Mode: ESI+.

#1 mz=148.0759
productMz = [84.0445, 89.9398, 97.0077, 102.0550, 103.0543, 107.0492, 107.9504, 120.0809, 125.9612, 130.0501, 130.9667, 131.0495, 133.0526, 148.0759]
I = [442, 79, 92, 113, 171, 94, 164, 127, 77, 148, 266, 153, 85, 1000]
ann = ["C4H6NO+ (C5H4 lost)", "", "", "", "C8H7+ (CH3NO lost)", "C7H7O+ (C2H3N lost)", "", "C8H10N+ (CO lost)", "", "", "", "C9H7O+ (NH3 lost)", "C8H7NO+•", "C9H10NO+ (precursor)"]
-> Ion formula C9H10NO+; adduct and structure open. May be an in-source fragment. (p = 0.99). tR 0.5 min.

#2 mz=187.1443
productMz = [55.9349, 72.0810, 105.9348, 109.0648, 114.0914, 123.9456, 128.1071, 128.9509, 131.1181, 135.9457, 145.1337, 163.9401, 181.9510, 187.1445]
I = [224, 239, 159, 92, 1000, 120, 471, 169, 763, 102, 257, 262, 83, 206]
ann = ["", "C4H10N+ (C5H9NO2 lost)", "", "C7H9O+ (C2H10N2O lost)", "C6H12NO+ (C3H7NO lost)", "", "C7H14NO+ (C2H5NO lost)", "", "C6H15N2O+ (C3H4O lost)", "", "C7H17N2O+ (C2H2O lost)", "", "", "C9H19N2O2+ (precursor)"]
-> C9H19N2O2+; most likely C9H18N2O2 as [M+H]+. No structure assigned. (p = 0.95). tR 0.7 min.
Chance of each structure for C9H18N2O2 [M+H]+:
0.21 N-(4-acetamidobutyl)propanamide, CCC(=O)NCCCCNC(C)=O (in silico)
0.79 none of these

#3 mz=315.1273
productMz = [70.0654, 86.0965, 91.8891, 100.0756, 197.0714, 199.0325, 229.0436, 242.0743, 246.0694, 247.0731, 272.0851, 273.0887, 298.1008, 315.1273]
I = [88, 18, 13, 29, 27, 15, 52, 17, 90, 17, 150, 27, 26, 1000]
ann = ["C4H8N+", "C5H12N+", "", "C5H10NO+", "C12H9N2O+ (C4H10N2S lost)", "C11H7N2S+ (C5H12N2O lost)", "C12H9N2OS+ (C4H10N2 lost)", "C13H12N3S+ (C3H7NO lost)", "C12H12N3OS+ (C4H7N lost)", "", "C14H14N3OS+ (C2H5N lost)", "", "C16H16N3OS+ (NH3 lost)", "C16H19N4OS+ (precursor)"]
-> Best ion formula, uncertain: C16H19N4OS+. (p = 0.67). tR 0.6 min.

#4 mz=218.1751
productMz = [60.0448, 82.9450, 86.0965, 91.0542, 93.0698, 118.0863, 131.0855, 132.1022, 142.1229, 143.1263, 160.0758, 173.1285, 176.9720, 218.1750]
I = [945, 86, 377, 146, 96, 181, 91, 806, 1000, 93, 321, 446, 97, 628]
ann = ["C2H6NO+ (C9H18O2 lost)", "", "C5H12N+ (C6H12O3 lost)", "C7H7+ (C4H17NO3 lost)", "C7H9+ (C4H15NO3 lost)", "C5H12NO2+ (C6H12O lost)", "", "C6H14NO2+ (C5H10O lost)", "C8H16NO+ (C3H8O2 lost)", "", "", "", "", "C11H24NO3+ (precursor)"]
-> Ion formula C11H24NO3+; adduct and structure open. (p = 0.97). tR 0.6 min.

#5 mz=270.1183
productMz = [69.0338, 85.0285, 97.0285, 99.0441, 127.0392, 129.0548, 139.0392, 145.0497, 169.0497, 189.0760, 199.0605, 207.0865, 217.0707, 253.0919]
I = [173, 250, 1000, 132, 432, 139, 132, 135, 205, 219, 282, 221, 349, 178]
ann = ["C4H5O+", "C4H5O2+ (C5H15NO6 lost)", "C5H5O2+ (C4H15NO6 lost)", "C5H7O2+ (C4H13NO6 lost)", "C6H7O3+ (C3H13NO5 lost)", "C6H9O3+ (C3H11NO5 lost)", "C7H7O3+ (C2H13NO5 lost)", "C6H9O4+ (C3H11NO4 lost)", "C8H9O4+ (CH11NO4 lost)", "C8H13O5+ (CH7NO3 lost)", "C9H11O5+ (H9NO3 lost)", "C8H15O6+ (CH5NO2 lost)", "C9H13O6+ (2 H2O + NH3 lost)", "C9H17O8+ (NH3 lost)"]
-> C9H20NO8+; most likely C9H16O8 as [M+NH4]+. No structure assigned. (p = 0.99). tR 0.3 min.

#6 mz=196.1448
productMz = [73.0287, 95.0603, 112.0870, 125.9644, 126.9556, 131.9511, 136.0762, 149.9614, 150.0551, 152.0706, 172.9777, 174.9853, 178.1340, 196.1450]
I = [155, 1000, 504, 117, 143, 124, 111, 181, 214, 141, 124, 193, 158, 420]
ann = ["", "C5H7N2+ (C5H11NO lost)", "C5H10N3+ (C5H8O lost)", "", "", "", "C8H10NO+ (C2H8N2 lost)", "", "", "", "", "", "C10H16N3+ (H2O lost)", "C10H18N3O+ (precursor)"]
-> C10H18N3O+; most likely C10H17N3O as [M+H]+. No structure assigned. (p = 0.95). tR 0.7 min.

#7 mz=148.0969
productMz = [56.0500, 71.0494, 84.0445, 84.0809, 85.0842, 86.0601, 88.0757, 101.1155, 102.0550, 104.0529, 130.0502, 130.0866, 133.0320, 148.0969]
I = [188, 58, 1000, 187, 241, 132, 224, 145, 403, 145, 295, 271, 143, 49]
ann = ["C3H6N+ (C3H8O3 lost)", "C4H7O+ (C2H7NO2 lost)", "C4H6NO+ (C2H8O2 lost)", "C5H10N+ (CH2O2 + H2O lost)", "", "C4H8NO+ (C2H6O2 lost)", "C4H10NO+ (C2H4O2 lost)", "", "C4H8NO2+ (C2H6O lost)", "", "", "C6H12NO2+ (H2O lost)", "", "C6H14NO3+ (precursor)"]
-> Ion formula C6H14NO3+; adduct and structure open. Class: Carboxylic acids and derivatives. (p = 1.00). tR 0.3 min.

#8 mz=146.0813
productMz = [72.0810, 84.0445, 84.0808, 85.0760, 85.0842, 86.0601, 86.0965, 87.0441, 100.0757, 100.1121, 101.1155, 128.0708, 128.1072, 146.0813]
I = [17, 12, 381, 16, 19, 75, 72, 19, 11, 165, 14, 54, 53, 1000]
ann = ["C4H10N+ (C2H2O3 lost)", "", "C5H10N+ (CH2O3 lost)", "", "", "C4H8NO+ (C2H4O2 lost)", "", "C4H7O2+ (C2H5NO lost)", "", "", "", "C6H10NO2+ (H2O lost)", "", "C6H12NO3+ (precursor)"]
-> Ion formula C6H12NO3+; adduct and structure open. (p = 1.00). tR 0.3 min.

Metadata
Sample origin: Homo sapiens
Acquired on: Q Exactive
Material: stool
Method: positive mode, Q Exactive
Clinical group: schizophrenia
Dataset: Schizophrenia and aging study
Tags: Metabolomics, Stool, LC/MS
